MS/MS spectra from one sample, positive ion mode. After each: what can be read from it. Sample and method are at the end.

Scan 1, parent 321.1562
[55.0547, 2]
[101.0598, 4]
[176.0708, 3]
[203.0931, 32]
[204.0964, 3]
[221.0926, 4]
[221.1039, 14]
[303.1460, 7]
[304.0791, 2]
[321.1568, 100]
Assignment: Ion C15H21N4O4+; neutral C15H20N4O4, RDBE 8; structure open. Retention 135 s.
Annotated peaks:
- 55.0547 C4H7+
- 101.0598 C5H9O2+
- 176.0708 C10H10NO2+
- 203.0931 C10H11N4O+
- 221.0926 C11H13N2O3+
- 221.1039 C10H13N4O2+
- 303.1460 C15H19N4O3+
- 321.1568 C15H21N4O4+ (precursor)

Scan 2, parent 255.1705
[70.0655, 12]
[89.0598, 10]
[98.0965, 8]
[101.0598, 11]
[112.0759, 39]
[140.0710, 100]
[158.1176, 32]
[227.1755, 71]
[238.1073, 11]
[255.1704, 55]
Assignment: Ion C13H23N2O3+, likely [M+H]+ of C13H22N2O3; structure open. (p = 0.85). Retention 119 s.
Annotated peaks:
- 70.0655 C4H8N+
- 98.0965 C6H12N+
- 101.0598 C5H9O2+
- 112.0759 C6H10NO+
- 140.0710 C7H10NO2+
- 158.1176 C8H16NO2+
- 227.1755 C12H23N2O2+
- 255.1704 C13H23N2O3+ (precursor)

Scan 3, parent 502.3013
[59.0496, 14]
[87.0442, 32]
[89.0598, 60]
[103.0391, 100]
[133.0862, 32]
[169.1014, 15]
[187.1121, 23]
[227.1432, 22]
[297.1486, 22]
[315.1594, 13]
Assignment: Ion C25H44NO9+, likely [M+NH4]+ of C25H40O9; structure open. (p = 0.94). Retention 191 s.
Annotated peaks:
- 59.0496 C3H7O+
- 87.0442 C4H7O2+
- 89.0598 C4H9O2+
- 103.0391 C4H7O3+
- 133.0862 C6H13O3+
- 169.1014 C13H13+
- 187.1121 C13H15O+
- 227.1432 C16H19O+

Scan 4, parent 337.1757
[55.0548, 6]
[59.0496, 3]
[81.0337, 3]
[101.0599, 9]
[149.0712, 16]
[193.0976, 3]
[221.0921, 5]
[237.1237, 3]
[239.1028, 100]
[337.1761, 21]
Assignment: C17H25N2O5+ fits the precursor and fragments; [M+H]+ of C17H24N2O5. Structure not assigned. Retention 121 s.
Annotated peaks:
- 55.0548 C4H7+
- 101.0599 C5H9O2+
- 149.0712 C8H9N2O+
- 221.0921 C11H13N2O3+
- 239.1028 C11H15N2O4+
- 337.1761 C17H25N2O5+ (precursor)

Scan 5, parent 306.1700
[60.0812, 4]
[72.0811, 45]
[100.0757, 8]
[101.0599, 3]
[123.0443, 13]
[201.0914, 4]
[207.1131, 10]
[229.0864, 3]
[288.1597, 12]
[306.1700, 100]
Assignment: Tentative composition C17H24NO4+. (p = 0.87). Retention 57 s.
Annotated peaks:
- 60.0812 C3H10N+
- 72.0811 C4H10N+
- 100.0757 C5H10NO+
- 101.0599 C5H9O2+
- 123.0443 C7H7O2+
- 201.0914 C13H13O2+
- 229.0864 C14H13O3+
- 288.1597 C17H22NO3+
- 306.1700 C17H24NO4+ (precursor)

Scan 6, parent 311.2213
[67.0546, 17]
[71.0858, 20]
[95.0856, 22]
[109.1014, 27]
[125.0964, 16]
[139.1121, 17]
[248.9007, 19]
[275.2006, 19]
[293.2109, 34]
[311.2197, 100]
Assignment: Level 3: related to FA 18:3;O, with +O (+15.9949 Da). Formula C18H30O4, [M+H]+. Treat the relationship as a lead only. Retention 246 s.
Annotated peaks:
- 67.0546 C5H7+
- 71.0858 C5H11+
- 95.0856 C7H11+
- 109.1014 C8H13+
- 125.0964 C8H13O+
- 139.1121 C9H15O+
- 293.2109 C18H29O3+
- 311.2197 C18H31O4+ (precursor)

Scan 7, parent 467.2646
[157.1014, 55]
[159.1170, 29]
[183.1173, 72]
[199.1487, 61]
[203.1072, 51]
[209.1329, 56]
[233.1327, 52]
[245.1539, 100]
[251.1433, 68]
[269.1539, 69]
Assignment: Ion C25H39O8+, likely [M+H]+ of C25H38O8; structure open. (p = 0.96). Retention 242 s.
Annotated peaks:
- 157.1014 C12H13+
- 159.1170 C12H15+
- 183.1173 C14H15+
- 199.1487 C15H19+
- 203.1072 C13H15O2+
- 209.1329 C16H17+
- 233.1327 C18H17+
- 245.1539 C16H21O2+
- 251.1433 C18H19O+

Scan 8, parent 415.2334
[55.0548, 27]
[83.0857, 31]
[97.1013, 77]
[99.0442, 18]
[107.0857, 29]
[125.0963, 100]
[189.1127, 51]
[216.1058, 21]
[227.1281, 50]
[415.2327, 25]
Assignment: The ion is C21H35O8+. (p = 0.94). Retention 244 s.
Annotated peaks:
- 55.0548 C4H7+
- 83.0857 C6H11+
- 97.1013 C7H13+
- 99.0442 C5H7O2+
- 107.0857 C8H11+
- 125.0963 C8H13O+
- 189.1127 C9H17O4+
- 227.1281 C12H19O4+
- 415.2327 C21H35O8+ (precursor)

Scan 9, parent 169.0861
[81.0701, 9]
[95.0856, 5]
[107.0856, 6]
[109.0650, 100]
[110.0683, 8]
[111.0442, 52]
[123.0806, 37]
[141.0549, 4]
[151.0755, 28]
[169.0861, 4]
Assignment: Level 3: related to the [M+H]+ ion of 4-hydroxy-3-methylbenzoic acid, Cc1cc(C(=O)O)ccc1O, with +CH4 (+16.0313 Da). Ion C9H13O3+, neutral C9H12O3. Treat the relationship as a lead only. Retention 117 s.
Annotated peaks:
- 81.0701 C6H9+
- 95.0856 C7H11+
- 107.0856 C8H11+
- 109.0650 C7H9O+
- 111.0442 C6H7O2+
- 123.0806 C8H11O+
- 151.0755 C9H11O2+
- 169.0861 C9H13O3+ (precursor)

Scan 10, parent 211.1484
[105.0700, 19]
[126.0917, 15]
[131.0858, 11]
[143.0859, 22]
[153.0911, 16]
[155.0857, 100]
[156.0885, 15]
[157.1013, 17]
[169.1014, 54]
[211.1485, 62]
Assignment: The ion is C16H19+. (p = 0.99). Retention 185 s.
Annotated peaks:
- 105.0700 C8H9+
- 131.0858 C10H11+
- 143.0859 C11H11+
- 155.0857 C12H11+
- 157.1013 C12H13+
- 169.1014 C13H13+
- 211.1485 C16H19+ (precursor)
Chance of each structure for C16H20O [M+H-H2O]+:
- 13-methyl-4,4-bisnor-8,11,13-podocarpatrien-3-one, Cc1ccc2c(c1)CCC1CC(=O)CCC21C (0.11)
- not listed (0.89)

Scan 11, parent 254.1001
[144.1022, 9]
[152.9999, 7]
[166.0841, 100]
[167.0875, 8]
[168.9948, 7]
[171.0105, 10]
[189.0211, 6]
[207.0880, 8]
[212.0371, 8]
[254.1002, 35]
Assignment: Ion C10H17NNaO5+, likely [M+Na]+ of C10H17NO5; structure open. Class: Carboxylic acids and derivatives. This ion alone may not settle the call. (p = 0.92). Retention 124 s.
Annotated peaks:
- 144.1022 C7H14NO2+
- 166.0841 C7H13NNaO2+
- 254.1002 C10H17NNaO5+ (precursor)

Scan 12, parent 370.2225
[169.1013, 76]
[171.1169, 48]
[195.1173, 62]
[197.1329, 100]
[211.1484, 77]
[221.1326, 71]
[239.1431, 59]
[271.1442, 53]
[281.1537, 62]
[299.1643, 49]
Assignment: Ion C19H32NO6+, likely [M+NH4]+ of C19H28O6; structure open. (p = 0.93). Retention 183 s.
Annotated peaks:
- 169.1013 C13H13+
- 171.1169 C13H15+
- 195.1173 C15H15+
- 197.1329 C15H17+
- 211.1484 C16H19+
- 221.1326 C17H17+
- 239.1431 C17H19O+
- 281.1537 C19H21O2+
- 299.1643 C19H23O3+

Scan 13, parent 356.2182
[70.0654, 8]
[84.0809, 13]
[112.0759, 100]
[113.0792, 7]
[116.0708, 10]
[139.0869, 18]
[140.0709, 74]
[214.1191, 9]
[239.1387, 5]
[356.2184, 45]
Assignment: Ion C17H30N3O5+, likely [M+H]+ of C17H29N3O5; structure open. (p = 0.96). Retention 115 s.
Annotated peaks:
- 70.0654 C4H8N+
- 84.0809 C5H10N+
- 112.0759 C6H10NO+
- 116.0708 C5H10NO2+
- 139.0869 C7H11N2O+
- 140.0709 C7H10NO2+
- 214.1191 C9H16N3O3+
- 239.1387 C12H19N2O3+
- 356.2184 C17H30N3O5+ (precursor)

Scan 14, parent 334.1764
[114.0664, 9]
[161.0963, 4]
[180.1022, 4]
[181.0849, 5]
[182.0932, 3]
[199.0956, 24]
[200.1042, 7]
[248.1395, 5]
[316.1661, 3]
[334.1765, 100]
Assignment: Tentative composition C17H24N3O4+. (p = 0.64). Retention 139 s.
Annotated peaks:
- 114.0664 C4H8N3O+
- 161.0963 C11H13O+
- 180.1022 C10H14NO2+
- 181.0849 C8H11N3O2+•
- 182.0932 C8H12N3O2+
- 199.0956 C8H13N3O3+•
- 200.1042 C8H14N3O3+
- 248.1395 C13H18N3O2+
- 316.1661 C17H22N3O3+
- 334.1765 C17H24N3O4+ (precursor)

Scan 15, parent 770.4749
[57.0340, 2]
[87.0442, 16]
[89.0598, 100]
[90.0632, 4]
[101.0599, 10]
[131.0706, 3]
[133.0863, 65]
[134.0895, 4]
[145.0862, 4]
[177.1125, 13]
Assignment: Ion C33H72NO18+, likely [M+NH4]+ of C33H68O18; structure open. (p = 0.90). Retention 172 s.
Annotated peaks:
- 87.0442 C4H7O2+
- 89.0598 C4H9O2+
- 101.0599 C5H9O2+
- 133.0863 C6H13O3+
- 145.0862 C7H13O3+
- 177.1125 C8H17O4+
Chance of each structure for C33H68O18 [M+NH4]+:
- OCCOCCOCCOCCOCCOCC(COCCOCCOCCOCCOCCO)OCCOCCOCCOCCOCCO (0.13)
- not listed (0.87)

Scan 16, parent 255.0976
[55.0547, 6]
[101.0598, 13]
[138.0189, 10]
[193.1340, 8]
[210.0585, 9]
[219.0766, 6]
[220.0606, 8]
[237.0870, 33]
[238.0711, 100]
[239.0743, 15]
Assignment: The ion is C11H15N2O5+. (p = 1.00). Retention 139 s.
Annotated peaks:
- 55.0547 C4H7+
- 101.0598 C5H9O2+
- 138.0189 C6H4NO3+
- 219.0766 C11H11N2O3+
- 220.0606 C11H10NO4+
- 237.0870 C11H13N2O4+
- 238.0711 C11H12NO5+

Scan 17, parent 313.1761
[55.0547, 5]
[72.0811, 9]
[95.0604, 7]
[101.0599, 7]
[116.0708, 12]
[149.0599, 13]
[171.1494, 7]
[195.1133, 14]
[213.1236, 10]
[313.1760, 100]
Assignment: Tentative composition C15H25N2O5+. (p = 0.64). Retention 70 s.
Annotated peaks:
- 55.0547 C4H7+
- 72.0811 C4H10N+
- 95.0604 C5H7N2+
- 101.0599 C5H9O2+
- 116.0708 C5H10NO2+
- 149.0599 C9H9O2+
- 171.1494 C9H19N2O+
- 195.1133 C10H15N2O2+
- 213.1236 C10H17N2O3+
- 313.1760 C15H25N2O5+ (precursor)

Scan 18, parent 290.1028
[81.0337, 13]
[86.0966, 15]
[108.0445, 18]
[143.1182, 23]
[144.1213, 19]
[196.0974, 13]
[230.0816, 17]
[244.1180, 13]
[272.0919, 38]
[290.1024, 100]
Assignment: The ion is C15H16NO5+. (p = 0.98). Retention 120 s.
Annotated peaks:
- 81.0337 C5H5O+
- 108.0445 C6H6NO+
- 230.0816 C13H12NO3+
- 272.0919 C15H14NO4+
- 290.1024 C15H16NO5+ (precursor)

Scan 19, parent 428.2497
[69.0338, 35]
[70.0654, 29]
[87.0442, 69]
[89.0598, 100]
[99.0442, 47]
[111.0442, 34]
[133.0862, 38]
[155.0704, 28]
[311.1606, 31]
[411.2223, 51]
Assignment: The ion is C18H38NO10+. (p = 0.94). Retention 143 s.
Annotated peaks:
- 69.0338 C4H5O+
- 87.0442 C4H7O2+
- 89.0598 C4H9O2+
- 99.0442 C5H7O2+
- 111.0442 C6H7O2+
- 133.0862 C6H13O3+
- 155.0704 C8H11O3+
- 411.2223 C18H35O10+

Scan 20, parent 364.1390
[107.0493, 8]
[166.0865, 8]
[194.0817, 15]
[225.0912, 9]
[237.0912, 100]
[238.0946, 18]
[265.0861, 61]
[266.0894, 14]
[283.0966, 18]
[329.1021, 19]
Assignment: Ion C18H22NO7+, likely [M+NH4]+ of C18H18O7; structure open. (p = 0.99). Retention 165 s.
Annotated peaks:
- 107.0493 C7H7O+
- 166.0865 C9H12NO2+
- 194.0817 C10H12NO3+
- 225.0912 C15H13O2+
- 237.0912 C16H13O2+
- 265.0861 C17H13O3+
- 283.0966 C17H15O4+
- 329.1021 C18H17O6+

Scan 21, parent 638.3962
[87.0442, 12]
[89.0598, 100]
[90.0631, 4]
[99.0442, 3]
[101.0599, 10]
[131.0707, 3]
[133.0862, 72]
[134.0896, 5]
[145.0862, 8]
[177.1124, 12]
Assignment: Ion C27H60NO15+, likely [M+NH4]+ of C27H56O15; structure open. (p = 0.96). Retention 163 s.
Annotated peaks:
- 87.0442 C4H7O2+
- 89.0598 C4H9O2+
- 101.0599 C5H9O2+
- 133.0862 C6H13O3+
- 145.0862 C7H13O3+
- 177.1124 C8H17O4+
Chance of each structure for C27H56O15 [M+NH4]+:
- OCCOCCOCCOCCOCCOCCOCCOCCOCCOCCOCCOCOCCOCCO (0.11)
- OCCOCCOCCOCCOCCOCCOCC(O)COCCOCCOCCOCCOCCOCCO (in silico) (0.10)
- not listed (0.79)

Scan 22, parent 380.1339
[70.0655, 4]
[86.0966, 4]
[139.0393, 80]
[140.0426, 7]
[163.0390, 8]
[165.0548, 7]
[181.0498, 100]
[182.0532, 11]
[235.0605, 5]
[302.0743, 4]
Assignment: Ion C18H22NO8+, likely [M+NH4]+ of C18H18O8; structure open. (p = 0.97). Retention 130 s.
Annotated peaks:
- 139.0393 C7H7O3+
- 163.0390 C9H7O3+
- 165.0548 C9H9O3+
- 181.0498 C9H9O4+
- 235.0605 C12H11O5+

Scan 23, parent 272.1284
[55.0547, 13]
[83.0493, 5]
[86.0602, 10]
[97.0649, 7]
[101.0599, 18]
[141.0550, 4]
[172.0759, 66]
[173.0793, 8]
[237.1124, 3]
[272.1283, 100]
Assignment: The ion is C16H18NO3+. (p = 0.97). Retention 167 s.
Annotated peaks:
- 55.0547 C4H7+
- 83.0493 C5H7O+
- 86.0602 C4H8NO+
- 97.0649 C6H9O+
- 101.0599 C5H9O2+
- 141.0550 C7H9O3+
- 172.0759 C11H10NO+
- 272.1283 C16H18NO3+ (precursor)

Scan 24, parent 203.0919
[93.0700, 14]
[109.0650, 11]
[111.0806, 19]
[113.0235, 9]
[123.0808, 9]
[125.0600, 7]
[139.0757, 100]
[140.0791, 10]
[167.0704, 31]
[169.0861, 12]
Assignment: The ion is C9H15O5+. (p = 1.00). Retention 126 s.
Annotated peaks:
- 93.0700 C7H9+
- 109.0650 C7H9O+
- 111.0806 C7H11O+
- 113.0235 C5H5O3+
- 123.0808 C8H11O+
- 125.0600 C7H9O2+
- 139.0757 C8H11O2+
- 167.0704 C9H11O3+

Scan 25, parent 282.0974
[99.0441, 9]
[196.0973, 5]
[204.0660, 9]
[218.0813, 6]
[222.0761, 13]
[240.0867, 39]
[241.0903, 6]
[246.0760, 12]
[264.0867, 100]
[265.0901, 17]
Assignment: Ion C13H16NO6+, likely [M+H]+ of C13H15NO6; structure open. (p = 0.86). Retention 136 s.
Annotated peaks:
- 99.0441 C5H7O2+
- 196.0973 C10H14NO3+
- 204.0660 C11H10NO3+
- 218.0813 C12H12NO3+
- 222.0761 C11H12NO4+
- 240.0867 C11H14NO5+
- 246.0760 C13H12NO4+
- 264.0867 C13H14NO5+

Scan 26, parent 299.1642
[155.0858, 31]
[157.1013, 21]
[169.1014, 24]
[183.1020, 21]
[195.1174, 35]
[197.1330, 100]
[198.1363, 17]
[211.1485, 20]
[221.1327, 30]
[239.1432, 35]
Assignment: The ion is C19H23O3+. (p = 1.00). Retention 184 s.
Annotated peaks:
- 155.0858 C12H11+
- 157.1013 C12H13+
- 169.1014 C13H13+
- 183.1020 C10H15O3+
- 195.1174 C15H15+
- 197.1330 C15H17+
- 211.1485 C16H19+
- 221.1327 C17H17+
- 239.1432 C17H19O+

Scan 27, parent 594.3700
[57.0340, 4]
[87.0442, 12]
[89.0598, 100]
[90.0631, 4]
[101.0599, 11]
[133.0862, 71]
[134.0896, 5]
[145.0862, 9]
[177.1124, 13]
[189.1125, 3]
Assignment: Ion C25H56NO14+, likely [M+NH4]+ of C25H52O14; structure open. (p = 0.97). Retention 159 s.
Annotated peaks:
- 87.0442 C4H7O2+
- 89.0598 C4H9O2+
- 101.0599 C5H9O2+
- 133.0862 C6H13O3+
- 145.0862 C7H13O3+
- 177.1124 C8H17O4+
Chance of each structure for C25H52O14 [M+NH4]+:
- OCCOCCOCCOCCOCCOCCOCC(O)COCCOCCOCCOCCOCCO (in silico) (0.07)
- OCCOCCOCCOCCOCCOCCOCCOCCOCCOCCOCCOCC(O)CO (in silico) (0.05)
- COC(O)COCCOCCOCCOCCOCCOCCOCCOCCOCCOCCOCCO (0.04)
- OCCOCCOCCOCCOCCOCCOCCOCC(O)COCCOCCOCCOCCO (in silico) (0.03)
- not listed (0.81)

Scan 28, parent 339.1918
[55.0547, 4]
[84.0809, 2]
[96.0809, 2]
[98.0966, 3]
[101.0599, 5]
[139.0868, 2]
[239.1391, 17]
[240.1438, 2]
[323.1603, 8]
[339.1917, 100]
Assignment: Tentative composition C17H27N2O5+. (p = 0.81). Retention 132 s.
Annotated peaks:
- 55.0547 C4H7+
- 84.0809 C5H10N+
- 96.0809 C6H10N+
- 98.0966 C6H12N+
- 101.0599 C5H9O2+
- 139.0868 C7H11N2O+
- 239.1391 C12H19N2O3+
- 323.1603 C16H23N2O5+
- 339.1917 C17H27N2O5+ (precursor)

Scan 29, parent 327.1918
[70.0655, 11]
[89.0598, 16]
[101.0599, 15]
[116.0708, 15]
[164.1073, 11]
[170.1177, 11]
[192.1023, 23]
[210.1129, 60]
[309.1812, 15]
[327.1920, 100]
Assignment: Ion C16H27N2O5+, likely [M+H]+ of C16H26N2O5; structure open. (p = 0.71). Retention 139 s.
Annotated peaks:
- 70.0655 C4H8N+
- 89.0598 C4H9O2+
- 101.0599 C5H9O2+
- 116.0708 C5H10NO2+
- 164.1073 C10H14NO+
- 170.1177 C9H16NO2+
- 192.1023 C11H14NO2+
- 210.1129 C11H16NO3+
- 309.1812 C16H25N2O4+
- 327.1920 C16H27N2O5+ (precursor)

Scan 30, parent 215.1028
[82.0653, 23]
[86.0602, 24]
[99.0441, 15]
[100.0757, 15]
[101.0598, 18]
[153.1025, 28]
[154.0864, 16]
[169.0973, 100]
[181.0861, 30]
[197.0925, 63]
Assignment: Ion C9H15N2O4+, likely [M+H]+ of C9H14N2O4; structure open. (p = 0.86). Retention 109 s.
Annotated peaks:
- 82.0653 C5H8N+
- 86.0602 C4H8NO+
- 99.0441 C5H7O2+
- 100.0757 C5H10NO+
- 101.0598 C5H9O2+
- 153.1025 C8H13N2O+
- 154.0864 C8H12NO2+
- 169.0973 C8H13N2O2+
- 197.0925 C9H13N2O3+

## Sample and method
Source: Homo sapiens
Acquired on: Q Exactive
Study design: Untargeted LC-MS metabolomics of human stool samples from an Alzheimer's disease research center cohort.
Material: stool
Dataset: U19 Stanford ADRC Samples
